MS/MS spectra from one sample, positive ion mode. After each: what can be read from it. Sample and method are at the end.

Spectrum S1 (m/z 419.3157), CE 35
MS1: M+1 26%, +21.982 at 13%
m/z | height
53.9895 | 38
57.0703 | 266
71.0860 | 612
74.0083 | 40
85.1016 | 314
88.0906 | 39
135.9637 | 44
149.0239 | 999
Formula only (level 4): C26H42O4, [M+H]+. tR 777 s.
Assigned peaks: 57.0703 C4H9+ | 71.0860 C5H11+ | 85.1016 C6H13+ | 149.0239 C8H5O3+

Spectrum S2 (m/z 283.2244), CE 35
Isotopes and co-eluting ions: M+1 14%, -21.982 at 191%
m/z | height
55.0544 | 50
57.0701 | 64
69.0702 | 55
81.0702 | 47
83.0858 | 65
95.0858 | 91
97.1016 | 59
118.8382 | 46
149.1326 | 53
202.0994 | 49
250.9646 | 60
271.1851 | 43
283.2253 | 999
C15H32NaO3+; most likely C15H32O3 as [M+Na]+. No structure assigned. This ion alone may not settle the call. (p = 0.90). tR 777 s.
Assigned peaks: 55.0544 C4H7+ | 57.0701 C4H9+ | 69.0702 C5H9+ | 81.0702 C6H9+ | 83.0858 C6H11+ | 95.0858 C7H11+ | 97.1016 C7H13+ | 149.1326 C11H17+ | 283.2253 C15H32NaO3+ precursor

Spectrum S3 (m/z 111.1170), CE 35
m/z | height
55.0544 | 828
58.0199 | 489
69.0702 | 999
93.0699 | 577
The ion is C8H15+. (p = 1.00). tR 779 s.
Assigned peaks: 55.0544 C4H7+ | 69.0702 C5H9+

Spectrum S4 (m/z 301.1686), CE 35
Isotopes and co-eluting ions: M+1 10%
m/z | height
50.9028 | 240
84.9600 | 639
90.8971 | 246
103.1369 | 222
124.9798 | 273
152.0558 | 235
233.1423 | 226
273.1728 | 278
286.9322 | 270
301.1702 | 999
No confident match or formula. tR 779 s.

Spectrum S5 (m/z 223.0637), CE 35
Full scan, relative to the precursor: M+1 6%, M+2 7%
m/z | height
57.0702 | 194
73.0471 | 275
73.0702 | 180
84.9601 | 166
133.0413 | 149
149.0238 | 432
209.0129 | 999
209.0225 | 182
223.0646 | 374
No annotation. tR 779 s.

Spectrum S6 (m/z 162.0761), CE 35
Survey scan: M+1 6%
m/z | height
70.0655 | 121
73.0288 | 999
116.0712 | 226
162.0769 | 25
The ion is C6H12NO4+. (p = 0.99). tR 780 s.
Assigned peaks: 70.0655 C4H8N+ | 73.0288 C3H5O2+ | 116.0712 C5H10NO2+ | 162.0769 C6H12NO4+ precursor

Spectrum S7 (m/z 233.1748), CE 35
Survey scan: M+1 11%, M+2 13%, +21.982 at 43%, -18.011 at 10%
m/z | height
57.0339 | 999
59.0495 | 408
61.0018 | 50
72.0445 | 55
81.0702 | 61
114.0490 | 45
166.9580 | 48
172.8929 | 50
The ion is C12H25O4+. (p = 0.98). tR 780 s.
Possible structures (probability): C=CCOCC(C)OCC(C)OCC(C)O as [M+H]+, p=5% | Tetrapropylene glycol, CC(O)COC(C)COC(C)COC(C)CO as [M+H-H2O]+, p=5% | something else, p=90%
Assigned peaks: 57.0339 C3H5O+ | 59.0495 C3H7O+ | 81.0702 C6H9+

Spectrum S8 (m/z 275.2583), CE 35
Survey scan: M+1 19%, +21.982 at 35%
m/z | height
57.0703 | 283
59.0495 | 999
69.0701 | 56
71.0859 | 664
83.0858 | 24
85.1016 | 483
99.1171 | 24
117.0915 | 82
C16H35O3+; most likely C16H34O3 as [M+H]+. No structure assigned. (p = 0.99). tR 781 s.
Possible structures for C16H34O3 [M+H]+ (probability): 1-(1-decoxypropan-2-yloxy)propan-2-ol, CCCCCCCCCCOCC(C)OCC(C)O, p=11% | CC(C)CCCC(C)CCOCC(C)OCC(C)O (in silico), p=8% | something else, p=81%
Assigned peaks: 57.0703 C4H9+ | 59.0495 C3H7O+ | 69.0701 C5H9+ | 71.0859 C5H11+ | 85.1016 C6H13+ | 117.0915 C6H13O2+

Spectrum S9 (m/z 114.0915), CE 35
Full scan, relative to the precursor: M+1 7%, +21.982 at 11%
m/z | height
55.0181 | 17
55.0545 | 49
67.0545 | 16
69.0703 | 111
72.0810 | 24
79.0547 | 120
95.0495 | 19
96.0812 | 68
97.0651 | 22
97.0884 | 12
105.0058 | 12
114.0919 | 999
The ion is C6H12NO+. (p = 1.00). tR 782 s.
Assigned peaks: 55.0181 C3H3O+ | 55.0545 C4H7+ | 67.0545 C5H7+ | 69.0703 C5H9+ | 72.0810 C4H10N+ | 79.0547 C6H7+ | 96.0812 C6H10N+ | 97.0651 C6H9O+ | 114.0919 C6H12NO+ precursor

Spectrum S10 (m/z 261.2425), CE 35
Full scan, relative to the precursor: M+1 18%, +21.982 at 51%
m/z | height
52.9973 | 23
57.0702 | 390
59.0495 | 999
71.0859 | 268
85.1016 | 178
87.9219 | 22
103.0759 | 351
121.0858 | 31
C15H33O3+; most likely C15H32O3 as [M+H]+. No structure assigned. Class: Organooxygen compounds. (p = 0.97). tR 782 s.
Possible structures for C15H32O3 [M+H]+ (probability): 1-[2-(2-methoxyethoxy)ethoxy]decane, CCCCCCCCCCOCCOCCOC, p=45% | something else, p=55%
Assigned peaks: 57.0702 C4H9+ | 59.0495 C3H7O+ | 71.0859 C5H11+ | 85.1016 C6H13+ | 103.0759 C5H11O2+

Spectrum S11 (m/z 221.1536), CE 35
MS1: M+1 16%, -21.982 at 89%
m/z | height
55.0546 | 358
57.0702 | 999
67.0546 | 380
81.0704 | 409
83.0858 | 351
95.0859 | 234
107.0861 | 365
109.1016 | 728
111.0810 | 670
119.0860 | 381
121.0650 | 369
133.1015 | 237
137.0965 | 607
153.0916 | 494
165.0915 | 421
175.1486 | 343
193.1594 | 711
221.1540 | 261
The ion is C14H21O2+. (p = 1.00). tR 782 s.
Assigned peaks: 55.0546 C4H7+ | 57.0702 C4H9+ | 67.0546 C5H7+ | 81.0704 C6H9+ | 83.0858 C6H11+ | 95.0859 C7H11+ | 107.0861 C8H11+ | 109.1016 C8H13+ | 111.0810 C7H11O+ | 119.0860 C9H11+ | 121.0650 C8H9O+ | 133.1015 C10H13+ | 137.0965 C9H13O+ | 153.0916 C9H13O2+ | 165.0915 C10H13O2+ | 175.1486 C13H19+ | 193.1594 C13H21O+ | 221.1540 C14H21O2+ precursor

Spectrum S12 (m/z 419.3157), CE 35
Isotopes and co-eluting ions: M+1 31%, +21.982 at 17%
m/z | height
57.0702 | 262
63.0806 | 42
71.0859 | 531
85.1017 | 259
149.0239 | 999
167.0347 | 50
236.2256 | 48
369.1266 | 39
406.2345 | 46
C26H43O4+ fits the precursor and fragments; [M+H]+ of C26H42O4. Structure not assigned. tR 782 s.
Assigned peaks: 57.0702 C4H9+ | 71.0859 C5H11+ | 85.1017 C6H13+ | 149.0239 C8H5O3+ | 167.0347 C8H7O4+

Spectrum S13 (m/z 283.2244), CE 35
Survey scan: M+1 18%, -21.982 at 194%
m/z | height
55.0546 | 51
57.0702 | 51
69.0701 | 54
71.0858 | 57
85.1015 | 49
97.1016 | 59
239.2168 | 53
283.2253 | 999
C15H32NaO3+; most likely C15H32O3 as [M+Na]+. No structure assigned. This ion alone may not settle the call. (p = 0.90). tR 782 s.
Assigned peaks: 55.0546 C4H7+ | 57.0702 C4H9+ | 69.0701 C5H9+ | 71.0858 C5H11+ | 85.1015 C6H13+ | 97.1016 C7H13+ | 283.2253 C15H32NaO3+ precursor

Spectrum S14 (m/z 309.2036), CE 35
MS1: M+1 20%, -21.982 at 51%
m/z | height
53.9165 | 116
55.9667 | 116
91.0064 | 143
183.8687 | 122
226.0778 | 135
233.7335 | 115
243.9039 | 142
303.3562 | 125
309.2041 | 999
No annotation. tR 784 s.

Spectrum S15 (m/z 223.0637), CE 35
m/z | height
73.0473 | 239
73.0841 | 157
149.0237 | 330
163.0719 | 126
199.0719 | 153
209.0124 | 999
Unknown. tR 784 s.

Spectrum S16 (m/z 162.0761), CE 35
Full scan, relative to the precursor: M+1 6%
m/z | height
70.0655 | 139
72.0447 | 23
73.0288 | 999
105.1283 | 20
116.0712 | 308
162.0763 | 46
The ion is C6H12NO4+. (p = 0.99). tR 785 s.
Assigned peaks: 70.0655 C4H8N+ | 73.0288 C3H5O2+ | 116.0712 C5H10NO2+ | 162.0763 C6H12NO4+ precursor

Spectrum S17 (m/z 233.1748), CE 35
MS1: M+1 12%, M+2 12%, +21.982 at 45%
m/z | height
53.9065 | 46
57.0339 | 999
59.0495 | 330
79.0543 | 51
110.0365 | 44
C12H25O4+; most likely C12H24O4 as [M+H]+. No structure assigned. (p = 0.75). tR 786 s.
Assigned peaks: 57.0339 C3H5O+ | 59.0495 C3H7O+ | 79.0543 C6H7+

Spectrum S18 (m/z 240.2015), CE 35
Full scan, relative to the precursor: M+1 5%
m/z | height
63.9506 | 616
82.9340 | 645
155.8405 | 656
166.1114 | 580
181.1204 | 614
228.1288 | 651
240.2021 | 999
No annotation. tR 786 s.

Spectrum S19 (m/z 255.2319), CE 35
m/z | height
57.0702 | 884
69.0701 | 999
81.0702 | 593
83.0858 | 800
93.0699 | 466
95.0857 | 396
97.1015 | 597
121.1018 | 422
The ion is C16H31O2+. (p = 1.00). tR 786 s.
Assigned peaks: 57.0702 C4H9+ | 69.0701 C5H9+ | 81.0702 C6H9+ | 83.0858 C6H11+ | 93.0699 C7H9+ | 95.0857 C7H11+ | 97.1015 C7H13+ | 121.1018 C9H13+

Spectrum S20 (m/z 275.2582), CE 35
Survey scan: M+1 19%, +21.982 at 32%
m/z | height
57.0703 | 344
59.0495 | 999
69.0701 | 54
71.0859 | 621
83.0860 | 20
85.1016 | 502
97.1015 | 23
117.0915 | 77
C16H35O3+; most likely C16H34O3 as [M+H]+. No structure assigned. (p = 0.99). tR 787 s.
Possible structures for C16H34O3 [M+H]+ (probability): 1-(1-decoxypropan-2-yloxy)propan-2-ol, CCCCCCCCCCOCC(C)OCC(C)O, p=11% | CC(C)CCCC(C)CCOCC(C)OCC(C)O (in silico), p=8% | something else, p=81%
Assigned peaks: 57.0703 C4H9+ | 59.0495 C3H7O+ | 69.0701 C5H9+ | 71.0859 C5H11+ | 85.1016 C6H13+ | 117.0915 C6H13O2+

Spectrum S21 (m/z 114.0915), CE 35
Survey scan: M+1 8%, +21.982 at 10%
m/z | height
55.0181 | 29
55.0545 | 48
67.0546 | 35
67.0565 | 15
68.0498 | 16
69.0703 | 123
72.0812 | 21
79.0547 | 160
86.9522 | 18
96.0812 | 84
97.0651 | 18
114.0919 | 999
The ion is C6H12NO+. (p = 1.00). tR 787 s.
Assigned peaks: 55.0181 C3H3O+ | 55.0545 C4H7+ | 67.0546 C5H7+ | 68.0498 C4H6N+ | 69.0703 C5H9+ | 72.0812 C4H10N+ | 79.0547 C6H7+ | 96.0812 C6H10N+ | 97.0651 C6H9O+ | 114.0919 C6H12NO+ precursor

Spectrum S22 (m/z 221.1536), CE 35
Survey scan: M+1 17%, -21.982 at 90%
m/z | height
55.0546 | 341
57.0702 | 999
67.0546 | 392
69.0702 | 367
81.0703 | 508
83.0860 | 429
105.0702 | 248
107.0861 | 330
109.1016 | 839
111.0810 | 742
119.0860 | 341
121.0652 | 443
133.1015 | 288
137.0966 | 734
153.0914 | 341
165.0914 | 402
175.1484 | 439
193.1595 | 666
The ion is C14H21O2+. (p = 1.00). tR 787 s.
Assigned peaks: 55.0546 C4H7+ | 57.0702 C4H9+ | 67.0546 C5H7+ | 69.0702 C5H9+ | 81.0703 C6H9+ | 83.0860 C6H11+ | 105.0702 C8H9+ | 107.0861 C8H11+ | 109.1016 C8H13+ | 111.0810 C7H11O+ | 119.0860 C9H11+ | 121.0652 C8H9O+ | 133.1015 C10H13+ | 137.0966 C9H13O+ | 153.0914 C9H13O2+ | 165.0914 C10H13O2+ | 175.1484 C13H19+ | 193.1595 C13H21O+

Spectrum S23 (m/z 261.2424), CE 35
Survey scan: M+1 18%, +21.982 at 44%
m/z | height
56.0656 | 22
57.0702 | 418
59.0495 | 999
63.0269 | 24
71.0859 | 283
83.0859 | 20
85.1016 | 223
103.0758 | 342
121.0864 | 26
C15H33O3+; most likely C15H32O3 as [M+H]+. No structure assigned. (p = 0.97). tR 787 s.
Possible structures for C15H32O3 [M+H]+ (probability): 1-[2-(2-methoxyethoxy)ethoxy]decane, CCCCCCCCCCOCCOCCOC, p=45% | something else, p=55%
Assigned peaks: 57.0702 C4H9+ | 59.0495 C3H7O+ | 71.0859 C5H11+ | 85.1016 C6H13+ | 103.0758 C5H11O2+

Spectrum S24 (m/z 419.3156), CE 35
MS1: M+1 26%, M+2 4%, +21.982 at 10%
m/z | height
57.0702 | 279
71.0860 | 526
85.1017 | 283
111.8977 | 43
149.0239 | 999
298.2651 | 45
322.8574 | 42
Formula C26H42O4 ([M+H]+), rings plus double bonds: 6. No structure assigned. tR 787 s.
Assigned peaks: 57.0702 C4H9+ | 71.0860 C5H11+ | 85.1017 C6H13+ | 149.0239 C8H5O3+

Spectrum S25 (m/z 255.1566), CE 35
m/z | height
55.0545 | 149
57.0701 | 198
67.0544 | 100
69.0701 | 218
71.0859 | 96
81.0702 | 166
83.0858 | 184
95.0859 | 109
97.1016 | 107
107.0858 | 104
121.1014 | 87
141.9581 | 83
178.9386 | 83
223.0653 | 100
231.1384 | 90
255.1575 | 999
The ion is C12H24NaO4+. This ion alone may not settle the call. (p = 0.96). tR 788 s.
Assigned peaks: 55.0545 C4H7+ | 57.0701 C4H9+ | 67.0544 C5H7+ | 69.0701 C5H9+ | 71.0859 C5H11+ | 81.0702 C6H9+ | 83.0858 C6H11+ | 95.0859 C7H11+ | 97.1016 C7H13+ | 107.0858 C8H11+ | 121.1014 C9H13+ | 255.1575 C12H24NaO4+ precursor

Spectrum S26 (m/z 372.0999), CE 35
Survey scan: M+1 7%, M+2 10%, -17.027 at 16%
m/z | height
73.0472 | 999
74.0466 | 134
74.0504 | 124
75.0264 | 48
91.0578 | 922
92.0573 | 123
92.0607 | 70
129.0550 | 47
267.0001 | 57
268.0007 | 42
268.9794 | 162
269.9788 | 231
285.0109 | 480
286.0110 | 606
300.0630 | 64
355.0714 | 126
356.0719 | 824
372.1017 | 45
No confident match or formula. tR 789 s.

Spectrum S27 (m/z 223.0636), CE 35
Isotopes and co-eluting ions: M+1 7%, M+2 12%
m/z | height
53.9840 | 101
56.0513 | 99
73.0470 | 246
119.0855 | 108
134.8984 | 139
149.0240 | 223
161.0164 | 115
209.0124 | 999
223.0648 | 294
No annotation. tR 789 s.

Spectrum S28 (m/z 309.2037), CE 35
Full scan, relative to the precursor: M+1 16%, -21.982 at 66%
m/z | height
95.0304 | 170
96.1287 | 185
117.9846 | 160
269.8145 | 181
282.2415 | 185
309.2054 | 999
Unassigned. tR 790 s.

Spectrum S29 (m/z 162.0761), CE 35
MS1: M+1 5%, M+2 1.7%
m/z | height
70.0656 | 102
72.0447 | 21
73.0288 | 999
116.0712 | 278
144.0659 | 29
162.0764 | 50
The ion is C6H12NO4+. (p = 0.99). tR 791 s.
Assigned peaks: 70.0656 C4H8N+ | 73.0288 C3H5O2+ | 116.0712 C5H10NO2+ | 162.0764 C6H12NO4+ precursor

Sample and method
Source: Vibrio cholerae
Instrument: Thermo Fusion Orbitrap
This injection: method: rp pos; material: bacterial cells; strain: N16961 background; sample source: Bacterial origin; factor: mutanat
Study: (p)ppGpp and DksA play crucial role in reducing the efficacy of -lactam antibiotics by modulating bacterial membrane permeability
